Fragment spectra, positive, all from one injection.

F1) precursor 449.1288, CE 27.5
strong (>30%): 97.029 [C5H5O2+] 125.023 [C6H5O3+] 143.034 [C6H7O4+]
medium (5-30%): 81.034 [C5H5O+] 85.029 [C4H5O2+] 99.044 [C5H7O2+] 103.039 [C4H7O3+] 109.029 [C6H5O2+] 127.039 [C6H7O3+] 145.049 [C6H9O4+]
weak (<5%): 53.039 [C4H5+] 61.029 [C2H5O2+] 69.034 [C4H5O+] 71.050 [C4H7O+] 72.082 73.029 [C3H5O2+] 147.044 163.060 [C6H11O5+] 187.060 [C8H11O5+] 271.081 [C12H15O7+]
Result: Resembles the [M+H]+ spectrum of Licoagroside B (Cc1occc(=O)c1OC1OC(COC(=O)CC(C)(O)CC(=O)O)C(O)C(O)C1O, m/z 433.1341); the precursor differs by +O. Likely C18H24O13, observed as [M+H]+. The formula is firmer than the structure. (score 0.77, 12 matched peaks).

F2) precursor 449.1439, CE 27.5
strong (>30%): 69.034 [C4H5O+] 85.029 [C4H5O2+] 195.029 [C9H7O5+] 219.029 [C11H7O5+] 245.044 [C13H9O5+] 263.055 [C13H11O6+]
medium (5-30%): 57.034 [C3H5O+] 71.050 [C4H7O+] 107.049 [C7H7O+] 135.044 [C8H7O2+] 145.028 [C9H5O2+] 153.018 [C7H5O4+] 165.018 [C8H5O4+] 177.019 [C9H5O4+] 177.055 [C10H9O3+] 183.029 [C8H7O5+] 191.034 [C10H7O4+] 203.034 [C11H7O4+] 217.050 [C12H9O4+] 221.044 [C11H9O5+] 281.065 [C13H13O7+] 299.053 303.086 [C16H15O6+] 329.065 [C17H13O7+] 345.096 [C18H17O7+] 369.097 [C20H17O7+] 395.114 [C22H19O7+] 413.127
Result: Ion C22H25O10+, likely [M+H]+ of C22H24O10; structure open. Likely class: Flavonoids.

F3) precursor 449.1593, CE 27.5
strong (>30%): 391.117 [C23H19O6+] 449.159 [C26H25O7+ (precursor)]
medium (5-30%): 67.055 [C5H7+] 69.070 [C5H9+] 79.055 [C6H7+] 81.071 [C6H9+] 91.055 [C7H7+] 93.070 [C7H9+] 95.086 [C7H11+] 322.047 [C18H10O6+•] 337.070 [C19H13O6+] 349.070 [C20H13O6+] 351.086 [C20H15O6+] 358.083 373.107 [C23H17O5+] 376.094 [C22H16O6+•] 392.125 407.148 [C24H23O6+]
weak (<5%): 55.055 105.070 [C8H9+] 107.086 [C8H11+] 119.086 219.065 [C12H11O4+] 224.047 245.045 [C13H9O5+] 361.069 421.164 431.148
Result: Best ion formula, uncertain: C26H25O7+.

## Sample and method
Study organism: Ormosia hosiei
MS platform: Q Exactive
Dataset: Reference metabolome of Ormosia hosiei, several tissues, redundant spectra removed
